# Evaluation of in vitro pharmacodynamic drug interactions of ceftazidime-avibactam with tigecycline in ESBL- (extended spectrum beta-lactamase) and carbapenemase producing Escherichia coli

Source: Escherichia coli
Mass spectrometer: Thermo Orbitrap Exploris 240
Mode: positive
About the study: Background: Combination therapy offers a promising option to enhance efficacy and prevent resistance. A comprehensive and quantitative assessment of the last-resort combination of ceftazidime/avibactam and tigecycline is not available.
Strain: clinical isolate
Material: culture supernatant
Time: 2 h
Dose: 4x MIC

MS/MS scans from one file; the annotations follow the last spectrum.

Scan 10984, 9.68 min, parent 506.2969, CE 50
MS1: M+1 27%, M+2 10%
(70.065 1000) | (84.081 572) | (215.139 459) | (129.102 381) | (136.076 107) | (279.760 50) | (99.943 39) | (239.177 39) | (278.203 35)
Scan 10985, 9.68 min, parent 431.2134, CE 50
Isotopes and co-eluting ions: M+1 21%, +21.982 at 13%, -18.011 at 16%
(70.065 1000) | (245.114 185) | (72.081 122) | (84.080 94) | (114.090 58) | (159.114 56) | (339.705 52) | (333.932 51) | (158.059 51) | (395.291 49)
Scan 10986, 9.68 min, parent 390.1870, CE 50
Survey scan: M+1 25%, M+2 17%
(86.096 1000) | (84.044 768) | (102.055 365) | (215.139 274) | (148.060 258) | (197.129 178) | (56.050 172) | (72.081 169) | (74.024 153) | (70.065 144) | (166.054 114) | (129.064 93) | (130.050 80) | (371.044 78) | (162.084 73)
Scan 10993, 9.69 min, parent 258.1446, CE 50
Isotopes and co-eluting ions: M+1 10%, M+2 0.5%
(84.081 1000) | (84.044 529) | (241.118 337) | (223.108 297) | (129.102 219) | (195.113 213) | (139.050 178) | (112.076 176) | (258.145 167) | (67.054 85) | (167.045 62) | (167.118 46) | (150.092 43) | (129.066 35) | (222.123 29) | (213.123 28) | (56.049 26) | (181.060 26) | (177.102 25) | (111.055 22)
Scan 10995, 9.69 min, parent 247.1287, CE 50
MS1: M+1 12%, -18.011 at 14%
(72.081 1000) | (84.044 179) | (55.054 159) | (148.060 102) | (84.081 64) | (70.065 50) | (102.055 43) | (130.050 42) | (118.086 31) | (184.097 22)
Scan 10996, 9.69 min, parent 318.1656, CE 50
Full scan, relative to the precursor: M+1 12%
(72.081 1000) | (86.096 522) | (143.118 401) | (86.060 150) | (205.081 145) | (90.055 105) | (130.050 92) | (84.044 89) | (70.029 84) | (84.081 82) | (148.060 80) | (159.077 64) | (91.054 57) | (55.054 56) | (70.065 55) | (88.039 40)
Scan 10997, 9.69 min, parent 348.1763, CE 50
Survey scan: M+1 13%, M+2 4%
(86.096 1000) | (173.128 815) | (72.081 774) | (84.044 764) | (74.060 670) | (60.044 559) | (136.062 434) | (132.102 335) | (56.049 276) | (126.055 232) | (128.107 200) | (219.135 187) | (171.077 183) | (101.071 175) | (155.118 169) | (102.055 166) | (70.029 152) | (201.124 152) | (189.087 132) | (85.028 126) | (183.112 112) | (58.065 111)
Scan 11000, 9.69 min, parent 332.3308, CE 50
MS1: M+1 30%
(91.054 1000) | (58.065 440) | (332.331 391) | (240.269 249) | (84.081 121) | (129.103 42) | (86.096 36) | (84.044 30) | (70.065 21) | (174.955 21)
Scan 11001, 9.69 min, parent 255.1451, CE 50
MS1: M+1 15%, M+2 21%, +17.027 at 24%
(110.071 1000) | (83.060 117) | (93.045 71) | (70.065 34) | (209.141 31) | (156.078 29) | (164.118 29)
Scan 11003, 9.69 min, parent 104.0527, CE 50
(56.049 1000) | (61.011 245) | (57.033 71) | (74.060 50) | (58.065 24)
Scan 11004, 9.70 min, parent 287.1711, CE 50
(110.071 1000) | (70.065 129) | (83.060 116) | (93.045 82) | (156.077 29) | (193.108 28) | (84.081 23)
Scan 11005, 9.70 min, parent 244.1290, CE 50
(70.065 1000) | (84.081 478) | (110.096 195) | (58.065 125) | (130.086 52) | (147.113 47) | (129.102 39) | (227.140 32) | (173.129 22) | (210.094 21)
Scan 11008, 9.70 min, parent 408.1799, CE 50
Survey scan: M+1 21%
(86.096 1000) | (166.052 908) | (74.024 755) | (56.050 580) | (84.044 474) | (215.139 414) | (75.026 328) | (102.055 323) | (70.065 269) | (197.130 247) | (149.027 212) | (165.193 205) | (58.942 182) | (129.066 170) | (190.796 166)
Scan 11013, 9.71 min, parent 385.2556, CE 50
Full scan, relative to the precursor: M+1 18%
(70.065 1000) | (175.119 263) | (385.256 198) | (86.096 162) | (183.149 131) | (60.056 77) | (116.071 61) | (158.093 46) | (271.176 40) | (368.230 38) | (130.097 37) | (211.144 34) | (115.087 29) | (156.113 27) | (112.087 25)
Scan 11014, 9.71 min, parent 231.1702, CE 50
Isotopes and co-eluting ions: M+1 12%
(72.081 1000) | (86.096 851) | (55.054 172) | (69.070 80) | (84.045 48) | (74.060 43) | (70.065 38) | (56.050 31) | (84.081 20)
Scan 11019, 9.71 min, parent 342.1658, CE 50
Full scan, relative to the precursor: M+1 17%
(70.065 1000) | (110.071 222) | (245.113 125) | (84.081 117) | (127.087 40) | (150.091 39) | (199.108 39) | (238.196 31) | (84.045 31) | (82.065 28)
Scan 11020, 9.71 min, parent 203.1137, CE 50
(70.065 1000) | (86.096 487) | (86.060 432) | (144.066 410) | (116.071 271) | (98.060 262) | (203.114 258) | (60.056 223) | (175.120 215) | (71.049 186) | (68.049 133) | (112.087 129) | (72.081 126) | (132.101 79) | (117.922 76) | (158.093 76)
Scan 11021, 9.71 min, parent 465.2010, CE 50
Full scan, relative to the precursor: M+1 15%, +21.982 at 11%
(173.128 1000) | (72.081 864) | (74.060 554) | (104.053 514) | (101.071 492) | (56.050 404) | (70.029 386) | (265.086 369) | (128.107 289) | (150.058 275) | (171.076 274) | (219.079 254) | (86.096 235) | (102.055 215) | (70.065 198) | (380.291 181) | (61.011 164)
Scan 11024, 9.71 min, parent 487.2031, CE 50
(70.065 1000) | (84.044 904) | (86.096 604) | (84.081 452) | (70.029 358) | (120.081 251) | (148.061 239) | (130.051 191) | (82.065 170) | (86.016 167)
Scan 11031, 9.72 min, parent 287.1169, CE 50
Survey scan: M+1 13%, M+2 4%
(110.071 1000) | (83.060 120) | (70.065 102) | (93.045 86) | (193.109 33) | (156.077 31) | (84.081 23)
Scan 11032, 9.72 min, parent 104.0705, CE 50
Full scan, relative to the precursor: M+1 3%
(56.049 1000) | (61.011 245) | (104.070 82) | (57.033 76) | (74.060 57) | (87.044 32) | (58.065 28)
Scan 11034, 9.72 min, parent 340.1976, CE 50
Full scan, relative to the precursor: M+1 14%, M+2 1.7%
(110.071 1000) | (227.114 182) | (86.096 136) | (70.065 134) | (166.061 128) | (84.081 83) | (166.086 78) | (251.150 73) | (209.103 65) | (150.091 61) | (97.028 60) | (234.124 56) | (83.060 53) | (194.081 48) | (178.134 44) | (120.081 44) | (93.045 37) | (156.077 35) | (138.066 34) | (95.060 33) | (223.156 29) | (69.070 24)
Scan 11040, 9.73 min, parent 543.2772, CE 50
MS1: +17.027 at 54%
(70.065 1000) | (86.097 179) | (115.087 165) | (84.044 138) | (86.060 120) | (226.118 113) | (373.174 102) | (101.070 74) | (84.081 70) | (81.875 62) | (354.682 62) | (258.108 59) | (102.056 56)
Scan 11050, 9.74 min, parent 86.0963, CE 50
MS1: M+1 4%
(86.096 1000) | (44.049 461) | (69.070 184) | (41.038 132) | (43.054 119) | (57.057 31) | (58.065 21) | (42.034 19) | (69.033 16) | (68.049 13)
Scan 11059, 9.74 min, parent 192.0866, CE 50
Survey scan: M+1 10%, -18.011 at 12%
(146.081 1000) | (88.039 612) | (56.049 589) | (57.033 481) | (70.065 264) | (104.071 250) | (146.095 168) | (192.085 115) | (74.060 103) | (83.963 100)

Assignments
10984 (506.2969): Ion C25H40N5O6+, likely [M+H]+ of C25H39N5O6; structure open.
Possible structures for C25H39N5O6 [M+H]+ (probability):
- CC(C)C(NC(=O)C1CCCN1C(=O)C(Cc1ccc(O)cc1)NC(=O)C(N)CCCCN)C(=O)O (in silico), p=0.10
- CC(C)C(NC(=O)C1CCCN1C(=O)C(CCCCN)NC(=O)C(N)Cc1ccc(O)cc1)C(=O)O (in silico), p=0.06
- other, p=0.84
10985 (431.2134): Ion C18H31N4O8+, likely [M+H]+ of C18H30N4O8; structure open.
Possible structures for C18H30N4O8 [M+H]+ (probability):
- CC(C)C(NC(=O)C(N)CO)C(=O)N1CCCC1C(=O)NC(CCC(=O)O)C(=O)O (in silico), p=0.15
- other, p=0.85
10986 (390.1870): Ion C16H28N3O8+, likely [M+H]+ of C16H27N3O8; structure open. Likely class: Carboxylic acids and derivatives.
Possible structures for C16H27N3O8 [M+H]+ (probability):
- Leu-Glu-Glu, CC(C)CC(N)C(=O)NC(CCC(=O)O)C(=O)NC(CCC(=O)O)C(=O)O, p=0.12
- Ile-Glu-Glu, CCC(C)C(N)C(=O)NC(CCC(=O)O)C(=O)NC(CCC(=O)O)C(=O)O, p=0.10
- other, p=0.78
10993 (258.1446): Composition C11H20N3O4+; not identified further. May be an in-source fragment.
10995 (247.1287): Neutral formula C10H18N2O5 ([M+H]+); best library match Val-Glu, SMILES CC(C)C(N)C(=O)NC(CCC(=O)O)C(=O)O.
10996 (318.1656): Ion C13H24N3O6+, likely [M+H]+ of C13H23N3O6; structure open.
Possible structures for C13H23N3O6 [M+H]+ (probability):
- Leu-Asp-Ala, CC(C)CC(N)C(=O)NC(CC(=O)O)C(=O)NC(C)C(=O)O, p=0.15
- Ile-Asp-Ala, CCC(C)C(N)C(=O)NC(CC(=O)O)C(=O)NC(C)C(=O)O, p=0.08
- other, p=0.77
10997 (348.1763): Ion C14H26N3O7+, likely [M+H]+ of C14H25N3O7; structure open.
11000 (332.3308): Composition C23H42N+; not identified further.
11001 (255.1451): Formula C11H18N4O3, ion [M+H]+. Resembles histidyl-dl-valine (NC(Cc1cnc[nH]1)C(=O)NC(C(=O)O)C(C)C) but not peak for peak; possibly an isomer.
11003 (104.0527): Composition C4H10NS+; not identified further. May be an in-source fragment.
11004 (287.1711): Composition C12H23N4O4+; not identified further.
11005 (244.1290): Ion C10H18N3O4+, likely [M+H]+ of C10H17N3O4; structure open.
Possible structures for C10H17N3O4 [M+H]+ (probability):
- Pro-Ala-Gly, CC(NC(=O)C1CCCN1)C(=O)NCC(=O)O, p=0.07
- Pro-Gly-Ala, CC(NC(=O)CNC(=O)C1CCCN1)C(=O)O, p=0.05
- Pro-Gln, NC(=O)CCC(NC(=O)C1CCCN1)C(=O)O, p=0.04
- Gly-Ala-Pro, CC(NC(=O)CN)C(=O)N1CCCC1C(=O)O, p=0.04
- other, p=0.80
11008 (408.1799): Ion C16H30N3O7S+, likely [M+H]+ of C16H29N3O7S; structure open.
11013 (385.2556): Ion C17H33N6O4+, likely [M+H]+ of C17H32N6O4; structure open.
Possible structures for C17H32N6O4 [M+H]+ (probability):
- prolylisoleucylarginine, CCC(C)C(NC(=O)C1CCCN1)C(=O)NC(CCCN=C(N)N)C(=O)O, p=0.34
- Pro-Leu-Arg, CC(C)CC(NC(=O)C1CCCN1)C(=O)NC(CCCN=C(N)N)C(=O)O, p=0.05
- other, p=0.61
11014 (231.1702): Ion C11H23N2O3+, likely [M+H]+ of C11H22N2O3; structure open.
11019 (342.1658): Ion C15H24N3O6+, likely [M+H]+ of C15H23N3O6; structure open.
11020 (203.1137): Composition C7H15N4O3+; not identified further.
11021 (465.2010): Ion C18H33N4O8S+, likely [M+H]+ of C18H32N4O8S; structure open.
Possible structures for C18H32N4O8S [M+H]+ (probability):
- CSCCC(NC(=O)C(CC(=O)O)NC(=O)C(NC(=O)C(N)C(C)O)C(C)C)C(=O)O (in silico), p=0.06
- CSCCC(NC(=O)CC(NC(=O)C(NC(=O)C(N)C(C)O)C(C)C)C(=O)O)C(=O)O (in silico), p=0.05
- other, p=0.89
11024 (487.2031): Composition C20H31N4O10+; not identified further.
11031 (287.1169): Ion C11H19N4O3S+, likely [M+H]+ of C11H18N4O3S; structure open.
Possible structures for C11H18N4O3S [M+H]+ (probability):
- Histidylmethionine, CSCCC(NC(=O)C(N)Cc1c[nH]cn1)C(=O)O, p=0.30
- methionylhistidine, CSCCC(N)C(=O)NC(Cc1cnc[nH]1)C(=O)O, p=0.05
- other, p=0.65
11032 (104.0705): Composition C4H10NO2+; not identified further.
11034 (340.1976): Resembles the [M+H]+ spectrum of Histidinyl-Leucine (CC(C)CC(NC(=O)C(N)Cc1c[nH]cn1)C(=O)O, m/z 269.1608); the precursor differs by +C3H5NO. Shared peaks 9, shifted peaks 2. So [M+H]+ of C15H25N5O4. The formula is firmer than the structure.
11040 (543.2772): Ion C23H39N6O9+, likely [M+H]+ of C23H38N6O9; structure open.
11050 (86.0963): Composition C5H12N+; not identified further.
11059 (192.0866): Ion C7H14NO5+, likely [M+H]+ of C7H13NO5; structure open. Likely class: Carboxylic acids and derivatives.
Possible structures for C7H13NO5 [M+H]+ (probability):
- CC1(C(=O)O)NC(CO)(CO)CO1, p=0.34
- other, p=0.66
